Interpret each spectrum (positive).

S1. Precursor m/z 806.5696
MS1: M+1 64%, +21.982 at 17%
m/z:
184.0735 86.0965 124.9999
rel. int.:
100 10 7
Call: Lipid PC 38:6 (C46H80NO8P, [M+H]+); chains and positions are not fixed. RT = 18.1 min Energy setting: 32.
Fragment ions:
- 184.0735: C5H15NO4P+
- 124.9999: C2H6O4P+
- 86.0965: C5H12N+

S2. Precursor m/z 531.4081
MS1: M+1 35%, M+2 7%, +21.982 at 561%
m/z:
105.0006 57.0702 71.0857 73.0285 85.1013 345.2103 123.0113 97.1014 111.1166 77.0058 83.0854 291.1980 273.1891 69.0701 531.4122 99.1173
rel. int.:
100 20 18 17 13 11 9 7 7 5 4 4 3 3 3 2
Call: C30H58O5S, [M+H]+: CCCCCCCCCCCCOC(=O)CCSCCC(=O)OCCCCCCC(O)CCCCC or an isomer (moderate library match). Chain isomers are possible. Class: Organic acids and derivatives / Carboxylic acids and derivatives. RT = 17.7 min Energy setting: 32.
Fragment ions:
- 531.4122: C30H59O5S+ precursor
- 345.2103: C18H33O4S+
- 291.1980: C15H31O3S+
- 273.1891: C15H29O2S+
- 123.0113: C3H7O3S+
- 111.1166: C8H15+
- 105.0006: C3H5O2S+
- 99.1173: C7H15+
- 97.1014: C7H13+
- 85.1013: C6H13+
- 83.0854: C6H11+
- 77.0058: C2H5OS+
- 73.0285: C3H5O2+
- 71.0857: C5H11+

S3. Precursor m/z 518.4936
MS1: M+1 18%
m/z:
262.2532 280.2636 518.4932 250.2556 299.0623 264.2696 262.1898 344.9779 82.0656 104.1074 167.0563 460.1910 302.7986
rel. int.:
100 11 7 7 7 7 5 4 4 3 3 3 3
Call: Ion C34H64NO2+, likely [M+H-H2O]+ of C34H65NO3; structure open. RT = 17.8 min Energy setting: 32.
Fragment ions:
- 518.4932: C34H64NO2+ precursor
- 280.2636: C18H34NO+
- 264.2696: C18H34N+
- 262.2532: C18H32N+

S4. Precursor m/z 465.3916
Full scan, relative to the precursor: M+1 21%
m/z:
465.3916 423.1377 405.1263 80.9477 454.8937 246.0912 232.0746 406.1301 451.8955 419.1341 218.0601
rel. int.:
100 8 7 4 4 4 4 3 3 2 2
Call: Unknown. RT = 18.0 min Energy setting: 32.

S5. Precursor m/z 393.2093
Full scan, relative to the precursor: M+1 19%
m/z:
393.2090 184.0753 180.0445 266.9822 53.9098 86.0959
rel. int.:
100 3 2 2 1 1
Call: No confident match or formula. RT = 17.8 min Energy setting: 32.

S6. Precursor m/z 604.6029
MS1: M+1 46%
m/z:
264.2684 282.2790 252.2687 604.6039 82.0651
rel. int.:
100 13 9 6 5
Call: Level 3: Cer 18:1;O2/22:0 | C40H79NO3 | [M+H-H2O]+. RT = 17.6 min Energy setting: 32.
Fragment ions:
- 604.6039: C40H78NO2+ precursor
- 282.2790: C18H36NO+
- 264.2684: C18H34N+
- 252.2687: C17H34N+
- 82.0651: C5H8N+

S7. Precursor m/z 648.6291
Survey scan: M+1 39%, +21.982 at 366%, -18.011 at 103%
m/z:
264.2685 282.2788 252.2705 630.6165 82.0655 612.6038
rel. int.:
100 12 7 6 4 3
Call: Lipid: Cer 18:1;O2/24:1 (C42H81NO3, [M+H]+). Double-bond positions are not determined. RT = 17.7 min Energy setting: 32.
Fragment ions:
- 630.6165: C42H80NO2+ loss of H2O
- 282.2788: C18H36NO+
- 264.2685: C18H34N+
- 82.0655: C5H8N+

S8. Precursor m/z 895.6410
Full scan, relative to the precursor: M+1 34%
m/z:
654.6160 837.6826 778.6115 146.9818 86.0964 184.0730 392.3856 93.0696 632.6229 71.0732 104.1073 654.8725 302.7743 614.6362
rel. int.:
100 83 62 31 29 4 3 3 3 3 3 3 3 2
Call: Unassigned. RT = 18.0 min Energy setting: 32.

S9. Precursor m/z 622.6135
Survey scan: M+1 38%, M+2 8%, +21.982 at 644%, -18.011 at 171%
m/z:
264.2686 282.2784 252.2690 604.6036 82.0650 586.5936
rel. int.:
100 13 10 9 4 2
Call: [M+H]+ of Cer 18:1;O2/22:0, C40H79NO3 (rule-based lipid annotation). Double-bond positions are not determined. RT = 17.6 min Energy setting: 32.
Fragment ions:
- 604.6036: C40H78NO2+ loss of H2O
- 282.2784: C18H36NO+
- 264.2686: C18H34N+
- 252.2690: C17H34N+
- 82.0650: C5H8N+

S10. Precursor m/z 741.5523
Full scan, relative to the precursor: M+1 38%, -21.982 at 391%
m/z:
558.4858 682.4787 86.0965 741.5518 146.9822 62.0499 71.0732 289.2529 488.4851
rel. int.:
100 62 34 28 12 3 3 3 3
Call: Ion C39H79N2NaO7P+, likely [M+Na]+ of C39H79N2O7P; structure open. RT = 17.7 min Energy setting: 32.
Fragment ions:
- 741.5518: C39H79N2NaO7P+ precursor
- 682.4787: C36H70NNaO7P+ loss of C3H9N
- 558.4858: C34H65NNaO3+
- 146.9822: C2H5NaO4P+
- 86.0965: C5H12N+

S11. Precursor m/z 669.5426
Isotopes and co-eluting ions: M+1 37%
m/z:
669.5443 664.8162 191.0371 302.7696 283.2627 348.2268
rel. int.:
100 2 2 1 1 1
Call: No confident match or formula. RT = 18.0 min Energy setting: 32.

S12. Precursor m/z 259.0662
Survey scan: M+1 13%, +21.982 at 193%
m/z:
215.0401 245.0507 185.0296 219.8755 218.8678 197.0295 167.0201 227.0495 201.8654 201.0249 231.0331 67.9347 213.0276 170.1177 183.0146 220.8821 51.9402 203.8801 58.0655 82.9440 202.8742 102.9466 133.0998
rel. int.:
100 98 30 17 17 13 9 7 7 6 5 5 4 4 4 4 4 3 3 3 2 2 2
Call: No confident match or formula. RT = 17.7 min Energy setting: 32.

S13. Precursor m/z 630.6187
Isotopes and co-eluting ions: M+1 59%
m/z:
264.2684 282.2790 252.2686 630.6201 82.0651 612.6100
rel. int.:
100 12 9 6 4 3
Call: Cer 18:1;O2/24:1, C42H81NO3, [M+H-H2O]+; ceramide by its class-specific fragments. Double-bond positions are not determined. RT = 17.8 min Energy setting: 32.
Fragment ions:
- 630.6201: C42H80NO2+ precursor
- 282.2790: C18H36NO+
- 264.2684: C18H34N+
- 252.2686: C17H34N+
- 82.0651: C5H8N+

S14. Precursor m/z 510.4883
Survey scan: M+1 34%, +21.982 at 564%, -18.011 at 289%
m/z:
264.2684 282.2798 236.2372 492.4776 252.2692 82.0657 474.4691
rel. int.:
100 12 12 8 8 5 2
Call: Lipid: Cer 18:1;O2/14:0 (C32H63NO3, [M+H]+). RT = 17.7 min Energy setting: 32.
Fragment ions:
- 492.4776: C32H62NO2+ loss of H2O
- 282.2798: C18H36NO+
- 264.2684: C18H34N+
- 252.2692: C17H34N+
- 236.2372: C16H30N+
- 82.0657: C5H8N+

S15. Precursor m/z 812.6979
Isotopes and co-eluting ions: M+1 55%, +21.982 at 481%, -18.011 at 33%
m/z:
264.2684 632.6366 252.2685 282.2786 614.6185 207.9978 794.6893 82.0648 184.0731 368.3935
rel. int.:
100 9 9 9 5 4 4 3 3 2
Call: hexosylceramide; HexCer 18:1;O2/24:0; C48H93NO8; [M+H]+. RT = 17.5 min Energy setting: 32.
Fragment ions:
- 632.6366: C42H82NO2+
- 282.2786: C18H36NO+
- 264.2684: C18H34N+
- 252.2685: C17H34N+

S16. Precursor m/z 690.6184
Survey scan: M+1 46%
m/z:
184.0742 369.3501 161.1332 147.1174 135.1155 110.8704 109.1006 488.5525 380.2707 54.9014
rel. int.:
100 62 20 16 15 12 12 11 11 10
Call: Fragments are those of a cholesteryl ester. Mass fits CE 20:4, C47H76O2, as [M+NH4]+. Double-bond position and branching are not determined. RT = 17.8 min Energy setting: 32.
Fragment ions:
- 380.2707: C26H36O2+•
- 161.1332: C12H17+
- 147.1174: C11H15+
- 109.1006: C8H13+

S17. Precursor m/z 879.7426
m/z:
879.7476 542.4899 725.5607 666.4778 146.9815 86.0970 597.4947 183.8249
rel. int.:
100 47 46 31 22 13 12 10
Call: No annotation. RT = 17.9 min Energy setting: 32.

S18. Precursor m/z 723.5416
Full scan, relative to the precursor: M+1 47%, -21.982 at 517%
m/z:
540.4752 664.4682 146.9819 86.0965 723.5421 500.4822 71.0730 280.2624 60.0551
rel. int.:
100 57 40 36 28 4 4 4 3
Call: Lipid SM 34:2;O2 (C39H77N2O6P, [M+Na]+); chains and positions are not fixed. RT = 17.5 min Energy setting: 32.
Fragment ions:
- 723.5421: C39H77N2NaO6P+ precursor
- 664.4682: C36H68NNaO6P+ loss of C3H9N
- 540.4752: C34H63NNaO2+
- 146.9819: C2H5NaO4P+
- 86.0965: C5H12N+

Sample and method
Source: Homo sapiens
Instrument: Thermo Q Exactive HF-X Orbitrap
This injection: clinical group: normal semen quality; material: seminal plasma; birth outcome: Not-live birth; chromatography: Reversed phase; Acquity UPLC HSS T3 C18 (100 x 2.1mm, 1.8um); seminal quality: NSQ
Dataset: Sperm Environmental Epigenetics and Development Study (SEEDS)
